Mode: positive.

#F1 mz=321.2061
321.2064[100] (C19H29O4+ (precursor))
289.1802[97] (C18H25O3+)
219.1375[63]
201.1277[62] (C14H17O+)
229.1225[62]
159.1170[60] (C12H15+)
187.1118[58] (C13H15O+)
133.1013[51] (C10H13+)
109.1016[49] (C8H13+)
107.0859[49] (C8H11+)
95.0860[49] (C7H11+)
289.1436[48]
81.0705[47] (C6H9+)
119.0857[46] (C9H11+)
Result: The ion is C19H29O4+. Retention time: 10.2 min.

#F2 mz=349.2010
317.1751[100] (C19H25O4+)
257.1538[72] (C17H21O2+)
229.1224[72] (C15H17O2+)
289.1436[61] (C17H21O4+)
349.2019[59] (C20H29O5+ (precursor))
271.1696[56] (C18H23O2+)
289.1799[56] (C18H25O3+)
145.1014[55] (C11H13+)
107.0859[54] (C8H11+)
243.1381[54] (C16H19O2+)
119.0858[53] (C9H11+)
257.1177[53]
285.1488[52] (C18H21O3+)
159.1168[52] (C12H15+)
Result: Ion C20H29O5+, likely [M+H]+ of C20H28O5; structure open. Retention time: 9.9 min.

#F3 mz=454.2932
151.0966[100] (C6H15O4+)
89.0603[98] (C4H9O2+)
313.2737[90] (C19H37O3+)
305.2686[75] (C17H37O4+)
133.0861[33] (C6H13O3+)
85.1018[17] (C6H13+)
95.0862[14] (C7H11+)
109.1015[12] (C8H13+)
107.0708[11] (C4H11O3+)
81.0704[10] (C6H9+)
282.2789[10] (C18H36NO+)
405.1866[10]
107.0858[10] (C8H11+)
133.1010[9] (C10H13+)
Result: Level 3: LPE 16:0 | C21H44NO7P | [M+H]+. Retention time: 10.2 min.

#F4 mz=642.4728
642.4735[100] (C39H64NO6+ (precursor))
624.4619[41] (C39H62NO5+)
606.4501[14]
107.0859[11] (C8H11+)
109.1016[11] (C8H13+)
93.0704[10] (C7H9+)
81.0705[10] (C6H9+)
105.0704[10] (C8H9+)
95.0495[9] (C6H7O+)
133.1013[9] (C10H13+)
131.0863[8] (C10H11+)
119.0857[8] (C9H11+)
91.0547[8] (C7H7+)
95.0859[7] (C7H11+)
Result: The ion is C39H64NO6+. Retention time: 10.1 min.

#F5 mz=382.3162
89.0603[100] (C4H9O2+)
133.0861[60] (C6H13O3+)
365.2897[32] (C19H41O6+)
239.1489[30] (C10H23O6+)
333.1696[22]
273.1483[19]
85.1018[17] (C6H13+)
301.1435[14]
305.1750[14]
213.1275[12]
241.1220[11]
245.1538[9]
177.1122[9] (C8H17O4+)
255.1382[9]
Result: Ion C19H44NO6+, likely [M+NH4]+ of C19H40O6; structure open. Likely class: Organooxygen compounds. Retention time: 10.0 min.
Ranked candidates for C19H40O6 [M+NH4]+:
3,6,9,12,15-Pentaoxatetracosan-1-ol, CCCCCCCCCOCCOCCOCCOCCOCCO: 18%
other: 82%

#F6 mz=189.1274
189.1275[100] (C13H17O+ (precursor))
171.1169[70] (C13H15+)
156.0934[27] (C12H12+•)
159.1168[14] (C12H15+)
145.1013[13] (C11H13+)
147.1169[10] (C11H15+)
119.0857[9] (C9H11+)
143.0856[8] (C11H11+)
133.1014[7] (C10H13+)
147.0805[7] (C10H11O+)
105.0702[6] (C8H9+)
161.0961[6] (C11H13O+)
174.1042[6]
161.1324[4] (C12H17+)
Result: The ion is C13H17O+. Retention time: 9.8 min.

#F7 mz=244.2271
227.2005[100] (C14H27O2+)
244.2271[60] (C14H30NO2+ (precursor))
148.0756[33]
95.0860[29] (C7H11+)
109.1015[19] (C8H13+)
226.2161[17]
123.1172[14] (C9H15+)
81.0706[14] (C6H9+)
191.1794[12] (C14H23+)
85.1018[12] (C6H13+)
83.0863[11] (C6H11+)
151.1488[8] (C11H19+)
107.0860[7] (C8H11+)
135.1170[5]
Result: The ion is C14H30NO2+. Likely class: Organonitrogen compounds. Retention time: 9.8 min.

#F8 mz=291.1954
291.1953[100] (C18H27O3+ (precursor))
231.1379[75] (C15H19O2+)
89.0603[68]
249.1847[60] (C16H25O2+)
171.1170[53] (C13H15+)
259.1329[49]
157.1013[47] (C12H13+)
85.1017[43] (C6H13+)
259.1693[43] (C17H23O2+)
199.1117[39]
217.1222[38] (C14H17O2+)
119.0860[30] (C9H11+)
151.0967[30]
231.1735[28]
Result: The ion is C18H27O3+. Retention time: 10.1 min.

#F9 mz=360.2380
251.1644[100] (C15H23O3+)
173.1326[100] (C13H17+)
149.1328[48] (C11H17+)
109.1015[46] (C8H13+)
219.1380[42]
283.1328[34]
95.0861[32] (C7H11+)
191.1437[32] (C13H19O+)
233.1542[29] (C15H21O2+)
93.0705[27] (C7H9+)
81.0705[27] (C6H9+)
159.1168[25] (C12H15+)
311.1661[25]
328.1619[23]
Result: Ion C18H34NO6+, likely [M+NH4]+ of C18H30O6; structure open. Retention time: 10.2 min.

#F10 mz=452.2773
311.2580[100] (C19H35O3+)
403.1689[20]
343.1541[20]
95.0860[14] (C7H11+)
97.0653[12] (C6H9O+)
263.0915[12]
107.0860[12] (C8H11+)
311.1281[12]
255.1387[11]
121.1013[11] (C9H13+)
81.0705[11] (C6H9+)
297.1487[11]
283.1326[11]
385.2029[11]
Result: Level 3: LPE 16:1 | C21H42NO7P | [M+H]+. Retention time: 9.8 min.

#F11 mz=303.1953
303.1950[100] (C19H27O3+ (precursor))
151.0754[25] (C9H11O2+)
123.0806[17] (C8H11O+)
207.1378[14] (C13H19O2+)
189.1275[13] (C13H17O+)
133.1013[11] (C10H13+)
243.1378[11] (C16H19O2+)
161.0961[10] (C11H13O+)
229.1224[9] (C15H17O2+)
183.1168[9] (C14H15+)
95.0860[9] (C7H11+)
179.1067[9] (C11H15O2+)
119.0858[8] (C9H11+)
135.0806[8] (C9H11O+)
Result: The ion is C19H27O3+. Retention time: 9.9 min.

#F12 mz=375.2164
343.1912[100] (C21H27O4+)
375.2171[85] (C22H31O5+ (precursor))
283.1329[78]
315.1587[75] (C19H23O4+)
343.1534[72]
283.1692[65] (C19H23O2+)
255.1385[62] (C17H19O2+)
157.1016[61] (C12H13+)
223.1118[59]
315.1958[56] (C20H27O3+)
241.1221[56] (C16H17O2+)
269.1526[56]
95.0862[54] (C7H11+)
297.1849[54] (C20H25O2+)
Result: The ion is C22H31O5+. Retention time: 10.0 min.

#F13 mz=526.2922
385.2736[100] (C25H37O3+)
93.0704[41] (C7H9+)
95.0860[39] (C7H11+)
81.0704[36] (C6H9+)
107.0859[36] (C8H11+)
119.0859[35] (C9H11+)
91.0548[35] (C7H7+)
121.1013[33] (C9H13+)
133.1013[32] (C10H13+)
145.1011[32] (C11H13+)
105.0702[32] (C8H9+)
95.0497[30] (C6H7O+)
79.0549[30] (C6H7+)
135.0806[28] (C9H11O+)
Result: Best ion formula, uncertain: C27H45NO7P+. Retention time: 9.9 min.

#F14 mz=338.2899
89.0603[100]
195.1228[44] (C8H19O5+)
133.0861[43]
321.2636[43] (C17H37O5+)
85.1018[17] (C6H13+)
177.1122[10]
151.0966[6] (C6H15O4+)
107.0707[6] (C4H11O3+)
215.2007[5]
Result: Ion C17H40NO5+, likely [M+NH4]+ of C17H36O5; structure open. Likely class: Organooxygen compounds. Retention time: 10.0 min.
Ranked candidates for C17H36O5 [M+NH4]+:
2-[2-[2-(2-nonoxyethoxy)ethoxy]ethoxy]ethanol, CCCCCCCCCOCCOCCOCCOCCO: 34%
2-[2-[2-[2-(7-methyloctoxy)ethoxy]ethoxy]ethoxy]ethanol, CC(C)CCCCCCOCCOCCOCCOCCO: 6%
other: 60%

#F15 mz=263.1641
203.1431[100] (C14H19O+)
263.1652[84] (C16H23O3+ (precursor))
119.0858[79] (C9H11+)
231.1378[75] (C15H19O2+)
163.1118[61] (C11H15O+)
185.1324[58] (C14H17+)
203.1065[41] (C13H15O2+)
189.1276[37] (C13H17O+)
245.1536[32] (C16H21O2+)
175.1120[31] (C12H15O+)
231.1024[29]
161.1326[28] (C12H17+)
133.1013[28] (C10H13+)
161.0961[28] (C11H13O+)
Result: The ion is C16H23O3+. Retention time: 9.8 min.

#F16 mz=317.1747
317.1749[100] (C19H25O4+ (precursor))
285.1490[63] (C18H21O3+)
257.1538[49] (C17H21O2+)
271.1697[37] (C18H23O2+)
239.1429[34] (C17H19O+)
257.1175[33] (C16H17O3+)
133.1013[30] (C10H13+)
211.1483[30] (C16H19+)
197.1325[30] (C15H17+)
119.0858[28] (C9H11+)
243.1744[27] (C17H23O+)
299.1645[26] (C19H23O3+)
109.1015[26] (C8H13+)
171.1168[25] (C13H15+)
Result: The ion is C19H25O4+. Retention time: 9.8 min.

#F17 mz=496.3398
184.0734[100] (C5H15NO4P+)
104.1074[85] (C5H14NO+)
496.3399[20] (C24H51NO7P+ (precursor))
86.0970[18] (C5H12N+)
478.3294[9] (C24H49NO6P+)
125.0000[7] (C2H6O4P+)
Result: Lipid: LPC 16:0 (C24H50NO7P, [M+H]+). Retention time: 10.3 min.

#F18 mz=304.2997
304.2998[100] (C21H38N+ (precursor))
91.0547[47] (C7H7+)
212.2373[26] (C14H30N+)
Result: The ion is C21H38N+. Likely class: Benzene and substituted derivatives. Retention time: 10.0 min.

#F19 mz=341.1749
341.1748[100] (C21H25O4+ (precursor))
267.1384[82] (C18H19O2+)
309.1489[34] (C20H21O3+)
281.1543[33] (C19H21O2+)
157.1010[31] (C12H13+)
217.1219[26]
221.1331[25] (C17H17+)
145.1015[25] (C11H13+)
119.0857[25] (C9H11+)
133.1012[24] (C10H13+)
131.0857[24] (C10H11+)
105.0702[23] (C8H9+)
121.1016[22] (C9H13+)
231.1381[22] (C15H19O2+)
Result: The ion is C21H25O4+. Retention time: 9.9 min.

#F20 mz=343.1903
343.1901[100] (C21H27O4+ (precursor))
311.1645[49] (C20H23O3+)
191.0704[39] (C11H11O3+)
269.1531[37]
283.1694[35] (C19H23O2+)
149.0599[35] (C9H9O2+)
133.1013[28] (C10H13+)
283.1334[27] (C18H19O3+)
119.0858[23] (C9H11+)
223.1118[23] (C16H15O+)
107.0859[22] (C8H11+)
265.1583[22]
209.1325[21] (C16H17+)
163.0755[21] (C10H11O2+)
Result: The ion is C21H27O4+. Retention time: 9.9 min.

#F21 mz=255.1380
255.1385[100] (C17H19O2+ (precursor))
163.1118[41] (C11H15O+)
191.1067[34] (C12H15O2+)
121.1014[31] (C9H13+)
105.0339[27] (C7H5O+)
135.1169[24] (C10H15+)
149.0961[20] (C10H13O+)
145.1013[19] (C11H13+)
107.0860[18] (C8H11+)
223.1322[18]
209.1330[18] (C16H17+)
93.0704[17] (C7H9+)
131.0857[15] (C10H11+)
237.1288[13] (C17H17O+)
Result: The ion is C17H19O2+. Retention time: 9.9 min.

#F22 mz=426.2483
107.0859[100] (C8H11+)
173.1326[96] (C13H17+)
377.1961[92] (C21H29O6+)
109.1017[86] (C8H13+)
131.0857[77] (C10H11+)
133.1014[76] (C10H13+)
299.1646[76] (C19H23O3+)
93.0704[64] (C7H9+)
81.0706[63] (C6H9+)
145.1014[62] (C11H13+)
119.0857[60] (C9H11+)
95.0861[58] (C7H11+)
121.1015[58] (C9H13+)
105.0704[54] (C8H9+)
Result: Ion C22H36NO7+, likely [M+NH4]+ of C22H32O7; structure open. Retention time: 10.2 min.

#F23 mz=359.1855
359.1844[100] (C21H27O5+ (precursor))
327.1592[80] (C20H23O4+)
299.1646[74] (C19H23O3+)
163.1117[46] (C11H15O+)
267.1384[44] (C18H19O2+)
239.1432[44] (C17H19O+)
281.1540[39] (C19H21O2+)
119.0858[36] (C9H11+)
225.1276[35] (C16H17O+)
107.0860[35] (C8H11+)
157.1013[34] (C12H13+)
285.1489[34] (C18H21O3+)
133.1013[32] (C10H13+)
145.1012[32] (C11H13+)
Result: The ion is C21H27O5+. Retention time: 9.8 min.

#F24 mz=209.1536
111.1172[100] (C8H15+)
99.0445[36] (C5H7O2+)
209.1534[12] (C13H21O2+ (precursor))
149.0962[3]
Result: The ion is C13H21O2+. Retention time: 9.8 min.

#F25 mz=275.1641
243.1379[100] (C16H19O2+)
215.1431[58] (C15H19O+)
275.1648[55] (C17H23O3+ (precursor))
201.1276[53] (C14H17O+)
159.1170[30] (C12H15+)
215.1073[27] (C14H15O2+)
145.1015[24] (C11H13+)
173.0963[24] (C12H13O+)
171.1169[24] (C13H15+)
173.1325[23] (C13H17+)
257.1537[22] (C17H21O2+)
197.1326[22] (C15H17+)
187.1118[21] (C13H15O+)
243.1019[20]
Result: The ion is C17H23O3+. May be an in-source fragment. Retention time: 10.1 min.

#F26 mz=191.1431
191.1431[100] (C13H19O+ (precursor))
135.0806[65] (C9H11O+)
131.0857[33] (C10H11+)
123.0807[31] (C8H11O+)
173.1327[23] (C13H17+)
145.1013[20] (C11H13+)
107.0859[17] (C8H11+)
121.1014[17] (C9H13+)
133.1014[17] (C10H13+)
149.1326[14] (C11H17+)
105.0704[12] (C8H9+)
149.0964[11] (C10H13O+)
93.0706[10] (C7H9+)
147.1168[9] (C11H15+)
Result: The ion is C13H19O+. Retention time: 10.0 min.

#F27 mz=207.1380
207.1381[100] (C13H19O2+ (precursor))
151.0755[16] (C9H11O2+)
147.1169[14] (C11H15+)
133.1014[11] (C10H13+)
119.0859[10] (C9H11+)
169.0861[9]
147.0805[8] (C10H11O+)
175.0755[8]
105.0704[7] (C8H9+)
161.1328[5] (C12H17+)
91.0549[4] (C7H7+)
165.1274[4] (C11H17O+)
123.0810[4] (C8H11O+)
133.0649[4] (C9H9O+)
Result: The ion is C13H19O2+. Retention time: 10.1 min.

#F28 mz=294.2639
89.0602[100]
151.0964[61] (C6H15O4+)
133.0859[32]
277.2371[23] (C15H33O4+)
85.1017[22] (C6H13+)
107.0706[6] (C4H11O3+)
Result: Ion C15H36NO4+, likely [M+NH4]+ of C15H32O4; structure open. Likely class: Organooxygen compounds. Retention time: 10.0 min.
Ranked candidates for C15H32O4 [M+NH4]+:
2-[2-(2-nonoxyethoxy)ethoxy]ethanol, CCCCCCCCCOCCOCCOCCO: 45%
2-[2-[2-(7-methyloctoxy)ethoxy]ethoxy]ethanol, CC(C)CCCCCCOCCOCCOCCO: 4%
other: 51%

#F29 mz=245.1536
245.1536[100] (C16H21O2+ (precursor))
149.0962[42] (C10H13O+)
185.1326[38] (C14H17+)
227.1430[26] (C16H19O+)
137.0962[25] (C9H13O+)
121.0651[12] (C8H9O+)
161.0961[11] (C11H13O+)
143.0856[9] (C11H11+)
157.1012[9] (C12H13+)
171.1169[8] (C13H15+)
109.0651[8] (C7H9O+)
187.1119[7] (C13H15O+)
170.1090[7] (C13H14+•)
199.1483[6] (C15H19+)
Result: The ion is C16H21O2+. Retention time: 10.2 min.

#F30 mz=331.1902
331.1905[100] (C20H27O4+ (precursor))
257.1541[93] (C17H21O2+)
271.1700[88] (C18H23O2+)
299.1647[78] (C19H23O3+)
105.0339[54] (C7H5O+)
211.1483[49] (C16H19+)
253.1586[40] (C18H21O+)
211.1121[38] (C15H15O+)
119.0859[37] (C9H11+)
133.1011[36] (C10H13+)
197.1325[35] (C15H17+)
169.1012[35] (C13H13+)
145.1013[34] (C11H13+)
157.1014[34] (C12H13+)
Result: The ion is C20H27O4+. Retention time: 10.3 min.

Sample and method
Source given for the study: environmental samples
Acquired on: Q Exactive
Preparation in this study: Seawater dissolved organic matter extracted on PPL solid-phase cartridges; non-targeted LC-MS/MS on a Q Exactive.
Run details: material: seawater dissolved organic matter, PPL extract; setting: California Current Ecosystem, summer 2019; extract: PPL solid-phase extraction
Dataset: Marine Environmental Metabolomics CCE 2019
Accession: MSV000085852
